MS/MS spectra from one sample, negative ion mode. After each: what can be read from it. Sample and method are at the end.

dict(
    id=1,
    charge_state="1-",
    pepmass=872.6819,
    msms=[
    (813.6666,142),
    (812.6609,1000,"C47H90NO9- (loss of C2H4O2)"),
    (812.4731,117),
    (651.5994,60),
    (650.6100,542,"C41H80NO4-"),
    (633.6116,103),
    (632.6001,922,"C41H78NO3-"),
    (513.0356,61),
    (454.8365,50),
    (408.3854,114,"C26H50NO2-"),
    (405.8734,62),
    (383.3543,116),
    (281.2504,78),
    (266.2488,107,"C17H32NO-"),
    (179.0562,158,"C6H11O6-"),
    (161.0460,58,"C6H9O5-"),
    (143.0352,108,"C6H7O4-"),
    (119.0348,408,"C4H7O4-"),
    (113.0242,260,"C5H5O3-"),
    (101.0242,433,"C4H5O3-")
]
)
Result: Ion C49H94NO11-, likely [M+CH3COO]- of C47H91NO9; structure open. (p = 0.98). Retention time: 17.1 min. CE 30.

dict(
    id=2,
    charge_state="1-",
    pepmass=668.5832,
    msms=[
    (623.5815,122),
    (622.5780,1000,"C39H76NO4- (loss of CH2O2)"),
    (574.5498,51),
    (380.3523,67,"C24H46NO2-"),
    (255.2337,40,"C16H31O2-"),
    (254.2488,51,"C16H32NO-")
]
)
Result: Composition C40H78NO6-; not identified further. (p = 1.00). Retention time: 17.2 min. CE 30.

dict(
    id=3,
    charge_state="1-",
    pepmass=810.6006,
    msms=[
    (810.6025,92,"C46H85NO8P- (precursor)"),
    (750.4595,43),
    (522.3520,48),
    (325.3111,331,"C21H41O2-"),
    (306.2516,63),
    (305.2486,1000,"C20H33O2-"),
    (187.0618,110,"C8H11O5-"),
    (143.0713,376,"C7H11O3-")
]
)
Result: Composition C46H85NO8P-; not identified further. (p = 1.00). Retention time: 17.2 min. CE 30.

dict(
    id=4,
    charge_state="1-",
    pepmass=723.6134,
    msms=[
    (723.6142,892,"C44H83O7- (precursor)"),
    (682.6075,121),
    (681.6037,1000,"C42H81O6- (loss of C2H2O)"),
    (663.5934,235,"C42H79O5- (loss of C2H4O2)"),
    (551.5413,73,"C36H71O3- (loss of C8H12O4)")
]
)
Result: Composition C44H83O7-; not identified further. (p = 0.99). Retention time: 17.2 min. CE 30.

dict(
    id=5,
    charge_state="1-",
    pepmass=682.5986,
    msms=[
    (623.5815,152),
    (622.5778,1000,"C39H76NO4- (loss of C2H4O2)"),
    (574.5570,49,"C38H72NO2- (loss of C3H8O4)"),
    (380.3532,74,"C24H46NO2-")
]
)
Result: Composition C41H80NO6-; not identified further. (p = 1.00). Retention time: 17.3 min. CE 30.

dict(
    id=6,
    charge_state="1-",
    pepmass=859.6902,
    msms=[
    (786.6570,172),
    (785.6538,1000,"C45H90N2O6P- (loss of C3H6O2)"),
    (168.0430,215,"C4H11NO4P-")
]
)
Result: Lipid SM 41:1;O2 (C46H93N2O6P, [M+CH3COO]-); chains and positions are not fixed. (p = 0.97). Retention time: 17.3 min. CE 30.

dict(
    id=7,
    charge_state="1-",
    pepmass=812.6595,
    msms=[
    (812.6620,486,"C47H90NO9- (precursor)"),
    (651.6100,54),
    (650.6091,542,"C41H80NO4- (loss of C6H10O5)"),
    (633.6019,99),
    (632.5985,1000,"C41H78NO3- (loss of C6H12O6)"),
    (408.3844,169,"C26H50NO2-"),
    (383.3517,82),
    (337.3473,151,"C23H45O-"),
    (294.2429,49,"C18H32NO2-"),
    (266.2487,167,"C17H32NO-"),
    (225.2217,53,"C15H29O-"),
    (179.0561,115,"C6H11O6-"),
    (161.0448,51,"C6H9O5-"),
    (143.0352,66,"C6H7O4-"),
    (119.0348,534,"C4H7O4-"),
    (113.0243,318,"C5H5O3-"),
    (101.0242,584,"C4H5O3-"),
    (89.0242,617,"C3H5O3-")
]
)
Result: Lipid HexCer 41:1;O3 (C47H91NO9, [M-H]-); chains and positions are not fixed. (p = 0.98). Retention time: 17.3 min. CE 30.

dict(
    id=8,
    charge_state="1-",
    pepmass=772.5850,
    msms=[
    (772.5847,140,"C43H83NO8P- (precursor)"),
    (325.3109,317,"C21H41O2-"),
    (297.2802,71,"C19H37O2-"),
    (295.2641,223,"C19H35O2-"),
    (281.2488,69,"C18H33O2-"),
    (268.2361,71),
    (267.2328,1000,"C17H31O2-")
]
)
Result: Level 3: PE 17:1_21:0 | C43H84NO8P | [M-H]-. Chain lengths come from the fragments; sn-positions and double-bond positions are open. Retention time: 17.4 min. CE 30.

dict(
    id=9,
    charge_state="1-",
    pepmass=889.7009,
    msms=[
    (816.6672,216),
    (815.6641,1000,"C46H92N2O7P- (loss of C3H6O2)"),
    (168.0430,434,"C4H11NO4P-")
]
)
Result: Lipid SM 42:1;O3 (C47H95N2O7P, [M+CH3COO]-); chains and positions are not fixed. (p = 0.96). Retention time: 17.4 min. CE 30.

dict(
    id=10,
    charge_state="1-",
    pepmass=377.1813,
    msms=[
    (343.0595,465),
    (113.0609,640,"C6H9O2-"),
    (66.9743,462),
    (59.0138,1000,"C2H3O2-"),
    (57.0343,420,"C3H5O-")
]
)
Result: Composition C17H29O9-; not identified further. (p = 0.90). Retention time: 17.5 min. CE 30.

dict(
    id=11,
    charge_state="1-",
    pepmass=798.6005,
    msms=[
    (798.6025,101,"C45H85NO8P- (precursor)"),
    (536.3719,45,"C27H55NO7P-"),
    (339.3267,354,"C22H43O2-"),
    (280.2360,62),
    (279.2328,1000,"C18H31O2-")
]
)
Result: Lipid: PE 18:2_22:0 (C45H86NO8P, [M-H]-). Retention time: 17.5 min. CE 30.

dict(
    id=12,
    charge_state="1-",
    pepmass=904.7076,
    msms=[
    (845.6927,132),
    (844.6895,693,"C48H94NO10- (loss of C2H4O2)"),
    (682.6400,247),
    (453.4187,137),
    (452.4101,1000,"C28H54NO3-"),
    (403.2622,141),
    (294.2024,84),
    (179.0565,225,"C6H11O6-"),
    (157.1952,86,"C11H25-"),
    (143.0350,111,"C6H7O4-"),
    (119.0348,493,"C4H7O4-"),
    (113.0244,189,"C5H5O3-"),
    (101.0246,371,"C4H5O3-")
]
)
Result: Ion C50H98NO12-, likely [M+CH3COO]- of C48H95NO10; structure open. (p = 0.95). Retention time: 17.5 min. CE 30.

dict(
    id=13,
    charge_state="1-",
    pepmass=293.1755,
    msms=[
    (293.1775,1000,"C17H25O4- (precursor)"),
    (281.3177,341),
    (249.1859,839,"C16H25O2- (loss of CO2)"),
    (193.1600,743,"C13H21O- (loss of C4H4O3)"),
    (55.9111,331)
]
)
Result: Composition C17H25O4-; not identified further. (p = 0.95). Retention time: 17.5 min. CE 30.

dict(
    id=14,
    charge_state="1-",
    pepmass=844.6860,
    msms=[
    (844.6849,228,"C48H94NO10- (precursor)"),
    (682.6328,213),
    (628.0839,97),
    (605.3390,99),
    (452.4111,1000,"C28H54NO3-"),
    (279.0292,98),
    (123.9940,100),
    (119.0352,311,"C4H7O4-"),
    (113.0246,388,"C5H5O3-"),
    (101.0245,505,"C4H5O3-"),
    (89.0245,437,"C3H5O3-")
]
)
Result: Ion C48H94NO10-, likely [M-H]- of C48H95NO10; structure open. (p = 0.94). Retention time: 17.6 min. CE 30.

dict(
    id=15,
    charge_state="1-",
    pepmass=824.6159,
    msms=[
    (824.6104,90,"C47H87NO8P- (precursor)"),
    (339.3268,377,"C22H43O2-"),
    (306.2545,53),
    (305.2485,1000,"C20H33O2-"),
    (140.0116,56,"C2H7NO4P-")
]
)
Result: Level 3: PE 20:3_22:0 | C47H88NO8P | [M-H]-. Retention time: 17.7 min. CE 30.

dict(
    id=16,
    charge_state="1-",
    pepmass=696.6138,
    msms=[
    (637.5965,170),
    (636.5934,1000,"C40H78NO4- (loss of C2H4O2)"),
    (588.5718,53,"C39H74NO2- (loss of C3H8O4)"),
    (394.3688,78,"C25H48NO2-"),
    (254.2485,43,"C16H32NO-")
]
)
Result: Composition C42H82NO6-; not identified further. (p = 1.00). Retention time: 17.7 min. CE 30.

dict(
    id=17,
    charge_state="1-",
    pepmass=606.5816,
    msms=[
    (606.5834,1000,"C39H76NO3- (precursor)"),
    (576.5728,235,"C38H74NO2- (loss of CH2O)"),
    (574.5571,123,"C38H72NO2- (loss of CH4O)"),
    (558.5621,117,"C38H72NO- (loss of CH4O2)"),
    (380.3530,155,"C24H46NO2-"),
    (365.3611,71),
    (364.3582,887,"C24H46NO-"),
    (339.3260,153,"C22H43O2-"),
    (338.3427,219,"C22H44NO-"),
    (321.3161,220,"C22H41O-"),
    (254.2491,47,"C16H32NO-"),
    (249.2225,211,"C17H29O-"),
    (223.2065,271,"C15H27O-")
]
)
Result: Composition C39H76NO3-; not identified further. Likely class: Sphingolipids. (p = 1.00). Retention time: 17.8 min. CE 30.

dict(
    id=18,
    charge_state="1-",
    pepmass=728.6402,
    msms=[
    (669.6237,153),
    (668.6199,1000,"C41H82NO5- (loss of C2H4O2)"),
    (438.3950,81,"C27H52NO3-"),
    (426.3940,90,"C26H52NO3-"),
    (383.3528,153,"C24H47O3-"),
    (121.0294,93,"C7H5O2-")
]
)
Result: Ion C43H86NO7-, likely [M+CH3COO]- of C41H83NO5; structure open. Likely class: Sphingolipids. (p = 0.99). Retention time: 17.8 min. CE 30.

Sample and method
Organism or sample type: Caenorhabditis elegans
Mass spectrometer: Thermo Orbitrap ID-X Tribrid
Sample: genotype: osm-8(dr170) mutant; medium: NGM plates with OP50, 51 mM NaCl; material: whole worms (day 1 adults); method: negative mode lipidomics, C18; time: day 1 adult; chromatography: Reversed phase; Thermo Accucore Vanquish C18+ UHPLC (100 x 2.1mm, 1.5um)
Dataset: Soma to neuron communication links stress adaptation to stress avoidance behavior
